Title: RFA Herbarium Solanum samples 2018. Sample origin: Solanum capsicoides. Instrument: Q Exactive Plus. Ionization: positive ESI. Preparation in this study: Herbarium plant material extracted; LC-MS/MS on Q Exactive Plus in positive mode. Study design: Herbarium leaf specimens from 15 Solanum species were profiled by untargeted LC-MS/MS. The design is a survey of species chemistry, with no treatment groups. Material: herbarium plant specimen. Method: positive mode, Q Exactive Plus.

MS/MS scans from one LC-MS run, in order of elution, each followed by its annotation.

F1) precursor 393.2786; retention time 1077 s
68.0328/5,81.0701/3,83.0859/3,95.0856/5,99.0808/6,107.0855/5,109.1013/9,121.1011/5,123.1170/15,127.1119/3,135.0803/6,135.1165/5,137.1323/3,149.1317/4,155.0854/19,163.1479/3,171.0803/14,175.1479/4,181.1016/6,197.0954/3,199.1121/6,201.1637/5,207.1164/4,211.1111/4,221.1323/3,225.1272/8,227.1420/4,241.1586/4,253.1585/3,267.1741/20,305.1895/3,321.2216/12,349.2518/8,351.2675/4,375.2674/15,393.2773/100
Composition C27H37O2+; not identified further. Estimated probability 0.98.
Fragment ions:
81.0701: C6H9+
83.0859: C6H11+
95.0856: C7H11+
99.0808: C6H11O+
107.0855: C8H11+
109.1013: C8H13+
123.1170: C9H15+
127.1119: C8H15O+
135.0803: C9H11O+
135.1165: C10H15+
137.1323: C10H17+
149.1317: C11H17+
155.0854: C12H11+
163.1479: C12H19+
171.0803: C12H11O+
175.1479: C13H19+
181.1016: C14H13+
197.0954: C14H13O+
199.1121: C14H15O+
201.1637: C15H21+
207.1164: C16H15+
211.1111: C15H15O+
221.1323: C17H17+
225.1272: C16H17O+
227.1420: C16H19O+
241.1586: C17H21O+
253.1585: C18H21O+
267.1741: C19H23O+
305.1895: C22H25O+ (C5H12O lost)
321.2216: C23H29O+ (C4H8O lost)
349.2518: C25H33O+ (C2H4O lost)
351.2675: C25H35O+ (C2H2O lost)
375.2674: C27H35O+ (H2O lost)
393.2773: precursor

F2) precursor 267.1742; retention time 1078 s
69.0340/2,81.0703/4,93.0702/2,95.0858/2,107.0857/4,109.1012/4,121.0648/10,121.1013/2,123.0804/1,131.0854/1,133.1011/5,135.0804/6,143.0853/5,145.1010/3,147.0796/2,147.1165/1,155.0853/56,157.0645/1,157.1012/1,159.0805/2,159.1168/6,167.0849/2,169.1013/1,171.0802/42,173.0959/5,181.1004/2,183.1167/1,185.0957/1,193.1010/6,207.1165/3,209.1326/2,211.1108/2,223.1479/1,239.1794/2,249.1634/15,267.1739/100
Composition C19H23O+; not identified further. Estimated probability 1.00. Possibly an in-source product of F1.
Fragment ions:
81.0703: C6H9+
95.0858: C7H11+
107.0857: C8H11+
109.1012: C8H13+
121.0648: C8H9O+
133.1011: C10H13+
135.0804: C9H11O+
143.0853: C11H11+
145.1010: C11H13+
155.0853: C12H11+
159.1168: C12H15+
171.0802: C12H11O+ (C7H12 lost)
173.0959: C12H13O+ (C7H10 lost)
193.1010: C15H13+ (C4H10O lost)
207.1165: C16H15+ (C3H8O lost)
211.1108: C15H15O+ (C4H8 lost)
249.1634: C19H21+ (H2O lost)
267.1739: precursor

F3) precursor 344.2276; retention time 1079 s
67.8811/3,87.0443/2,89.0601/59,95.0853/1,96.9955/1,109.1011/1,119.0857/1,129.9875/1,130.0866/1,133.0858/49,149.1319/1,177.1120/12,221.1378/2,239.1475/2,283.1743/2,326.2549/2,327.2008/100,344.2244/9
C14H30O8, seen as [M+NH4]+; assigned to heptaethylene glycol, OCCOCCOCCOCCOCCOCCOCCO. Class: Organooxygen compounds. Estimated probability 0.94.
Fragment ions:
89.0601: C4H9O2+
133.0858: C6H13O3+
177.1120: C8H17O4+
327.2008: C14H31O8+ (NH3 lost)
344.2244: precursor
Candidates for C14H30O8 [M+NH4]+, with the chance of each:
heptaethylene glycol, OCCOCCOCCOCCOCCOCCOCCO, p=94%
something else, p=6%

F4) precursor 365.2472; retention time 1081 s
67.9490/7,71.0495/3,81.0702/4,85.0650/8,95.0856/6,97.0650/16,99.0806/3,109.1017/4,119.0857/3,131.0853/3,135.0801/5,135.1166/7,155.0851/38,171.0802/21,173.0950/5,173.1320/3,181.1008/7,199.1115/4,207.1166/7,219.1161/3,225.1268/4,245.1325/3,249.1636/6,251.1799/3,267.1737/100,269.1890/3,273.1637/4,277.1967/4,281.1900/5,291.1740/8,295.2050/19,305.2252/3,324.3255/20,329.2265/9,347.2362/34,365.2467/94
Composition C25H33O2+; not identified further. Estimated probability 0.99.
Fragment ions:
81.0702: C6H9+
85.0650: C5H9O+
95.0856: C7H11+
97.0650: C6H9O+
135.0801: C9H11O+
135.1166: C10H15+
155.0851: C12H11+
171.0802: C12H11O+
181.1008: C14H13+
207.1166: C16H15+
225.1268: C16H17O+
249.1636: C19H21+
267.1737: C19H23O+ (C6H10O lost)
281.1900: C20H25O+ (C5H8O lost)
291.1740: C21H23O+ (C4H10O lost)
295.2050: C21H27O+ (C4H6O lost)
329.2265: C25H29+ (2 H2O lost)
347.2362: C25H31O+ (H2O lost)
365.2467: precursor

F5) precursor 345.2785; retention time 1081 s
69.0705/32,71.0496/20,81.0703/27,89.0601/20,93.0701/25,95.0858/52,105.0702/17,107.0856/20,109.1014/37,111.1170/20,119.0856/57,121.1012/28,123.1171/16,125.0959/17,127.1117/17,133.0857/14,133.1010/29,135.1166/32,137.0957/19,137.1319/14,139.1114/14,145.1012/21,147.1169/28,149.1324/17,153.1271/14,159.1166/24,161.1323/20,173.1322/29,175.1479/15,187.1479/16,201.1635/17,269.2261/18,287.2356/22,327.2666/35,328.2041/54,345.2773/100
Composition C23H37O2+; not identified further. Estimated probability 0.99.
Fragment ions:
69.0705: C5H9+
71.0496: C4H7O+
81.0703: C6H9+
93.0701: C7H9+
95.0858: C7H11+
105.0702: C8H9+
107.0856: C8H11+
109.1014: C8H13+
111.1170: C8H15+
119.0856: C9H11+
123.1171: C9H15+
125.0959: C8H13O+
127.1117: C8H15O+
133.1010: C10H13+
135.1166: C10H15+
137.0957: C9H13O+
137.1319: C10H17+
139.1114: C9H15O+
145.1012: C11H13+
147.1169: C11H15+
149.1324: C11H17+
153.1271: C10H17O+
159.1166: C12H15+
161.1323: C12H17+
173.1322: C13H17+
175.1479: C13H19+
187.1479: C14H19+
201.1635: C15H21+
269.2261: C20H29+ (C3H8O2 lost)
345.2773: precursor

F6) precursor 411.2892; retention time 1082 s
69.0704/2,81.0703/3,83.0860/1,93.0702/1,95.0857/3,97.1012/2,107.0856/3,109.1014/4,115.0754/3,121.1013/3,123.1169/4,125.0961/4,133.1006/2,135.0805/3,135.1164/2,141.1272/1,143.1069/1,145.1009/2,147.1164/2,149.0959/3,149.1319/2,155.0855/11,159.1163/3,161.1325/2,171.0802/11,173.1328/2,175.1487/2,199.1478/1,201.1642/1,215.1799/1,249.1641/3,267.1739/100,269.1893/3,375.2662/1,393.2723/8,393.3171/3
Composition C27H39O3+; not identified further. Estimated probability 1.00.
Fragment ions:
125.0961: C8H13O+
155.0855: C12H11+
171.0802: C12H11O+
267.1739: C19H23O+

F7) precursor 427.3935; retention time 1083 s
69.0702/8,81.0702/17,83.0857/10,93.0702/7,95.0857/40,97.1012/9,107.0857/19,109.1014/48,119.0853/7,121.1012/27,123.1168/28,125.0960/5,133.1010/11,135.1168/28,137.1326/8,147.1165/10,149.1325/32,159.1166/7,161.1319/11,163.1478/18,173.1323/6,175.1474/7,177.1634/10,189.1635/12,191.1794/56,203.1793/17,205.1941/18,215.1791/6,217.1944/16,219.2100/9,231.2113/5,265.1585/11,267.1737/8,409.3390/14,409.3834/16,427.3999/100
Tentative: lanosterol (C30H50O, [M+H]+), C12=C(CCC3(C)C(C(C)CCC=C(C)C)CCC13C)C1(C)CCC(O)C(C)(C)C1CC2, or a close isomer. Compound class: Prenol lipids.
Fragment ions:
69.0702: C5H9+
83.0857: C6H11+
93.0702: C7H9+
95.0857: C7H11+
97.1012: C7H13+
107.0857: C8H11+
109.1014: C8H13+
119.0853: C9H11+
123.1168: C9H15+
133.1010: C10H13+
135.1168: C10H15+
137.1326: C10H17+
147.1165: C11H15+
149.1325: C11H17+
161.1319: C12H17+
163.1478: C12H19+
175.1474: C13H19+
177.1634: C13H21+
189.1635: C14H21+
191.1794: C14H23+
203.1793: C15H23+
205.1941: C15H25+
217.1944: C16H25+
409.3834: C30H49+ (H2O lost)

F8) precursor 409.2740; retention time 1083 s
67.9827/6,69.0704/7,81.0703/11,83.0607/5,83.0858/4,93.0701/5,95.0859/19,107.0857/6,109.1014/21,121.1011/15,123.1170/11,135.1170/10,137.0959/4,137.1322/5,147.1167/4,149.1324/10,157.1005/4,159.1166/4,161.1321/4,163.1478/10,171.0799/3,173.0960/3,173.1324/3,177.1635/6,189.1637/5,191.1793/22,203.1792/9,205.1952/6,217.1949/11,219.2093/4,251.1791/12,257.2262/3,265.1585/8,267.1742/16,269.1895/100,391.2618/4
Best ion formula, uncertain: C27H37O3+. Estimated probability 0.58.
Fragment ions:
69.0704: C5H9+
81.0703: C6H9+
83.0858: C6H11+
93.0701: C7H9+
95.0859: C7H11+
107.0857: C8H11+
109.1014: C8H13+
123.1170: C9H15+
135.1170: C10H15+
137.1322: C10H17+
149.1324: C11H17+
157.1005: C12H13+
161.1321: C12H17+
163.1478: C12H19+
177.1635: C13H21+
189.1637: C14H21+
191.1793: C14H23+
203.1792: C15H23+
205.1952: C15H25+
217.1949: C16H25+
251.1791: C19H23+
265.1585: C19H21O+
267.1742: C19H23O+
269.1895: C19H25O+
391.2618: C27H35O2+ (H2O lost)

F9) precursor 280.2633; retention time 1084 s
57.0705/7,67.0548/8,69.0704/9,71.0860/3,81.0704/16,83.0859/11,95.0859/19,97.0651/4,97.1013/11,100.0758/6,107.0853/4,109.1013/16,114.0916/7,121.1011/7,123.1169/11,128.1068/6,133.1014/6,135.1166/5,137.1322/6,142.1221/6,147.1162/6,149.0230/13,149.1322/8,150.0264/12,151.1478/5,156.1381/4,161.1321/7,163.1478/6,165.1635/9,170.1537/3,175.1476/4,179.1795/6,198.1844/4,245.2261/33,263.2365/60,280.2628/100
Composition C18H34NO+; not identified further. Estimated probability 0.97.
Fragment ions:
57.0705: C4H9+
67.0548: C5H7+
69.0704: C5H9+
71.0860: C5H11+
81.0704: C6H9+
83.0859: C6H11+
95.0859: C7H11+
97.0651: C6H9O+
97.1013: C7H13+
100.0758: C5H10NO+
107.0853: C8H11+
109.1013: C8H13+
114.0916: C6H12NO+
123.1169: C9H15+
128.1068: C7H14NO+
133.1014: C10H13+
135.1166: C10H15+
137.1322: C10H17+
142.1221: C8H16NO+
147.1162: C11H15+
149.1322: C11H17+
151.1478: C11H19+
156.1381: C9H18NO+
163.1478: C12H19+
165.1635: C12H21+
170.1537: C10H20NO+
179.1795: C13H23+
198.1844: C12H24NO+ (C6H10 lost)
245.2261: C18H29+ (H2O + NH3 lost)
263.2365: C18H31O+ (NH3 lost)
280.2628: precursor

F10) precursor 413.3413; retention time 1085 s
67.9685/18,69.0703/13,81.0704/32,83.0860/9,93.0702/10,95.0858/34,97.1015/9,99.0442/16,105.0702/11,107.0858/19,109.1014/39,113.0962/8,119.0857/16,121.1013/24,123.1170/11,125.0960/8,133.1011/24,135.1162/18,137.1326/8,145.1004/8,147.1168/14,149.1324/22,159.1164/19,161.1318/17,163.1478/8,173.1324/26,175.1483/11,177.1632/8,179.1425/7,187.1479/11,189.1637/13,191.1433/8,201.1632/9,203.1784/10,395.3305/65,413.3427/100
Composition C28H45O2+; not identified further. Estimated probability 1.00.
Fragment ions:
69.0703: C5H9+
81.0704: C6H9+
83.0860: C6H11+
93.0702: C7H9+
95.0858: C7H11+
97.1015: C7H13+
99.0442: C5H7O2+
105.0702: C8H9+
107.0858: C8H11+
109.1014: C8H13+
113.0962: C7H13O+
119.0857: C9H11+
123.1170: C9H15+
125.0960: C8H13O+
133.1011: C10H13+
135.1162: C10H15+
137.1326: C10H17+
145.1004: C11H13+
147.1168: C11H15+
149.1324: C11H17+
159.1164: C12H15+
161.1318: C12H17+
163.1478: C12H19+
173.1324: C13H17+
175.1483: C13H19+
177.1632: C13H21+
179.1425: C12H19O+
187.1479: C14H19+
189.1637: C14H21+
191.1433: C13H19O+
201.1632: C15H21+
203.1784: C15H23+
395.3305: C28H43O+ (H2O lost)
413.3427: precursor
Candidates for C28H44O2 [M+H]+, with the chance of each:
1alpha-hydroxyvitamin D2, C=C1C(=CC=C2CCCC3(C)C2CCC3C(C)C=CC(C)C(C)C)CC(O)CC1O, p=5%
3beta-hydroxyergosta-8,24(28)-dien-7-one, C=C(CCC(C)C1CCC2C3=C(CCC21C)C1(C)CCC(O)CC1CC3=O)C(C)C, p=5%
something else, p=90%

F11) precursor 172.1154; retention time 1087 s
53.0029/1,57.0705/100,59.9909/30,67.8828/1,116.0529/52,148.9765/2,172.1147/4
Likely formula C9H17NS ([M+H]+, ion C9H18NS+). Estimated probability 0.96.
Fragment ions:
57.0705: C4H9+
59.9909: CH2NS+
116.0529: C5H10NS+ (C4H8 lost)
172.1147: precursor
Candidates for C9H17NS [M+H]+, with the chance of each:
1-isothiocyanato-2,4,4-trimethylpentane, CC(CN=C=S)CC(C)(C)C, p=14%
CC(C)CCCCCN=C=S (in silico), p=7%
1-isothiocyanatooctane, CCCCCCCCN=C=S, p=5%
something else, p=74%

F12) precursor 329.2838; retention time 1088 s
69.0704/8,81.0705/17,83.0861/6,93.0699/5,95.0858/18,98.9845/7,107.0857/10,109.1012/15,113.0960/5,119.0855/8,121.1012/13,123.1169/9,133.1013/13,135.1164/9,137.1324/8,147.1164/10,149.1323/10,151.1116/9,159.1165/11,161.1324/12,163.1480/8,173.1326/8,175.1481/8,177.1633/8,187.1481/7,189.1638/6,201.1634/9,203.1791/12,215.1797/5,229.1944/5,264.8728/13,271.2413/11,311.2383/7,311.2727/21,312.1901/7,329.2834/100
Composition C23H37O+; not identified further. Estimated probability 0.99.
Fragment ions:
69.0704: C5H9+
81.0705: C6H9+
83.0861: C6H11+
93.0699: C7H9+
95.0858: C7H11+
107.0857: C8H11+
109.1012: C8H13+
113.0960: C7H13O+
119.0855: C9H11+
123.1169: C9H15+
133.1013: C10H13+
135.1164: C10H15+
137.1324: C10H17+
147.1164: C11H15+
149.1323: C11H17+
151.1116: C10H15O+
159.1165: C12H15+
161.1324: C12H17+
163.1480: C12H19+
173.1326: C13H17+
175.1481: C13H19+
177.1633: C13H21+
187.1481: C14H19+
189.1638: C14H21+
201.1634: C15H21+
203.1791: C15H23+
215.1797: C16H23+
229.1944: C17H25+
271.2413: C20H31+ (C3H6O lost)
311.2727: C23H35+ (H2O lost)
329.2834: precursor

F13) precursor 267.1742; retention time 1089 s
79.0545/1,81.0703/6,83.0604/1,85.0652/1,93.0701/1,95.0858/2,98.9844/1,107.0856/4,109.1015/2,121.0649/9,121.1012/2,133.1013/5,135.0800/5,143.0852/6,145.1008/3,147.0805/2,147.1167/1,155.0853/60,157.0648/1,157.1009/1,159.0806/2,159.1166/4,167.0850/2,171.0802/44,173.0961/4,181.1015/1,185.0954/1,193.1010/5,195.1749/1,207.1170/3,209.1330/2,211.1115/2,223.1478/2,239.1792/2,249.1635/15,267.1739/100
Composition C19H23O+; not identified further. Class: Steroids and steroid derivatives. Estimated probability 1.00.
Fragment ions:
81.0703: C6H9+
107.0856: C8H11+
121.0649: C8H9O+
133.1013: C10H13+
135.0800: C9H11O+
143.0852: C11H11+
145.1008: C11H13+
155.0853: C12H11+
159.1166: C12H15+
171.0802: C12H11O+ (C7H12 lost)
173.0961: C12H13O+ (C7H10 lost)
193.1010: C15H13+ (C4H10O lost)
207.1170: C16H15+ (C3H8O lost)
249.1635: C19H21+ (H2O lost)
267.1739: precursor

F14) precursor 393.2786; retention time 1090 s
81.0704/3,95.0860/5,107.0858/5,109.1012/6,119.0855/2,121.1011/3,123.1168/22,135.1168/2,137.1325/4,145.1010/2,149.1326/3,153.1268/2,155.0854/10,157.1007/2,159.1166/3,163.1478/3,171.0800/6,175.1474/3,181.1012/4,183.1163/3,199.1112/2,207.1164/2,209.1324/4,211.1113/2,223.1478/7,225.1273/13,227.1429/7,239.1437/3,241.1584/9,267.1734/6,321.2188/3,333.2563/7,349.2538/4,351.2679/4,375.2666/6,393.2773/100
Composition C27H37O2+; not identified further. Estimated probability 0.98.
Fragment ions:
81.0704: C6H9+
95.0860: C7H11+
107.0858: C8H11+
109.1012: C8H13+
119.0855: C9H11+
123.1168: C9H15+
135.1168: C10H15+
137.1325: C10H17+
145.1010: C11H13+
149.1326: C11H17+
153.1268: C10H17O+
155.0854: C12H11+
157.1007: C12H13+
159.1166: C12H15+
163.1478: C12H19+
171.0800: C12H11O+
175.1474: C13H19+
181.1012: C14H13+
183.1163: C14H15+
199.1112: C14H15O+
207.1164: C16H15+
209.1324: C16H17+
211.1113: C15H15O+
223.1478: C17H19+
225.1273: C16H17O+
227.1429: C16H19O+
239.1437: C17H19O+
241.1584: C17H21O+
267.1734: C19H23O+
351.2679: C25H35O+ (C2H2O lost)
393.2773: precursor

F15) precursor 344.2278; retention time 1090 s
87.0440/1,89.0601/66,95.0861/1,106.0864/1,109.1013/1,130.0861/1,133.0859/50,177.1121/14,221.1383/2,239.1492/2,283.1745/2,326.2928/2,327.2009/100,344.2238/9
C14H30O8, seen as [M+NH4]+; assigned to heptaethylene glycol, OCCOCCOCCOCCOCCOCCOCCO. Class: Organooxygen compounds. Estimated probability 0.95.
Fragment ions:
89.0601: C4H9O2+
133.0859: C6H13O3+
177.1121: C8H17O4+
327.2009: C14H31O8+ (NH3 lost)
344.2238: precursor
Candidates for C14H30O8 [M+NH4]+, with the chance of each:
heptaethylene glycol, OCCOCCOCCOCCOCCOCCOCCO, p=95%
something else, p=5%

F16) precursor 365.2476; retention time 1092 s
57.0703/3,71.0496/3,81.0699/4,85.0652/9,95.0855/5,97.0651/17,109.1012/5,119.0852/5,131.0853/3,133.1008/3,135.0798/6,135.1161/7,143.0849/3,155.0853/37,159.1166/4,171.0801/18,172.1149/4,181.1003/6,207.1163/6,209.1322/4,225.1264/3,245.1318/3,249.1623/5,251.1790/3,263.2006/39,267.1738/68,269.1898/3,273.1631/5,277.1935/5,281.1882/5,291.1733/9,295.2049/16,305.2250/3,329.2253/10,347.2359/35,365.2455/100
Composition C25H33O2+; not identified further. Estimated probability 0.99.
Fragment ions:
71.0496: C4H7O+
81.0699: C6H9+
85.0652: C5H9O+
95.0855: C7H11+
97.0651: C6H9O+
109.1012: C8H13+
119.0852: C9H11+
131.0853: C10H11+
135.0798: C9H11O+
135.1161: C10H15+
143.0849: C11H11+
155.0853: C12H11+
159.1166: C12H15+
171.0801: C12H11O+
181.1003: C14H13+
207.1163: C16H15+
209.1322: C16H17+
225.1264: C16H17O+
263.2006: C17H27O2+
267.1738: C19H23O+ (C6H10O lost)
269.1898: C19H25O+ (C6H8O lost)
295.2049: C21H27O+ (C4H6O lost)
329.2253: C25H29+ (2 H2O lost)
347.2359: C25H31O+ (H2O lost)
365.2455: precursor

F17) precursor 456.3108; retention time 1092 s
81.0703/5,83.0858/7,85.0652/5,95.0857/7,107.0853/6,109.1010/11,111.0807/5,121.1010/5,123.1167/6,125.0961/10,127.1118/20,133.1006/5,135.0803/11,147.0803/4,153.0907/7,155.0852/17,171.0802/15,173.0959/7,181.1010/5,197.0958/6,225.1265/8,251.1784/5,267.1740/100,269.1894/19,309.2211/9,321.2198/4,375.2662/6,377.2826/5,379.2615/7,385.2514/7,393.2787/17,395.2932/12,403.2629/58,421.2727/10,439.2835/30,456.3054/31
Composition C28H42NO4+; not identified further. Estimated probability 1.00.
Fragment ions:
81.0703: C6H9+
83.0858: C6H11+
85.0652: C5H9O+
95.0857: C7H11+
107.0853: C8H11+
109.1010: C8H13+
111.0807: C7H11O+
123.1167: C9H15+
125.0961: C8H13O+
127.1118: C8H15O+
133.1006: C10H13+
135.0803: C9H11O+
147.0803: C10H11O+
153.0907: C9H13O2+
155.0852: C12H11+
171.0802: C12H11O+
173.0959: C12H13O+
181.1010: C14H13+
197.0958: C14H13O+
225.1265: C16H17O+
251.1784: C19H23+
267.1740: C19H23O+
269.1894: C19H25O+
309.2211: C22H29O+
377.2826: C27H37O+ (CH5NO3 lost)
385.2514: C28H33O+ (H9NO3 lost)
393.2787: C27H37O2+ (CH5NO2 lost)
395.2932: C27H39O2+ (CH3NO2 lost)
403.2629: C28H35O2+ (2 H2O + NH3 lost)
421.2727: C28H37O3+ (H2O + NH3 lost)
439.2835: C28H39O4+ (NH3 lost)
456.3054: precursor

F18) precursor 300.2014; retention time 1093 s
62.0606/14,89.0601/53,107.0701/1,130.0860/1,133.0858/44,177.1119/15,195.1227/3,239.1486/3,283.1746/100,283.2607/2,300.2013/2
C12H26O7, seen as [M+NH4]+; assigned to Hexaethylene glycol, OCCOCCOCCOCCOCCOCCO. Estimated probability 0.93.
Fragment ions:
89.0601: C4H9O2+
133.0858: C6H13O3+
283.1746: C12H27O7+ (NH3 lost)
300.2013: precursor
Candidates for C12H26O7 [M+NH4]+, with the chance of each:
Hexaethylene glycol, OCCOCCOCCOCCOCCOCCO, p=93%
something else, p=7%
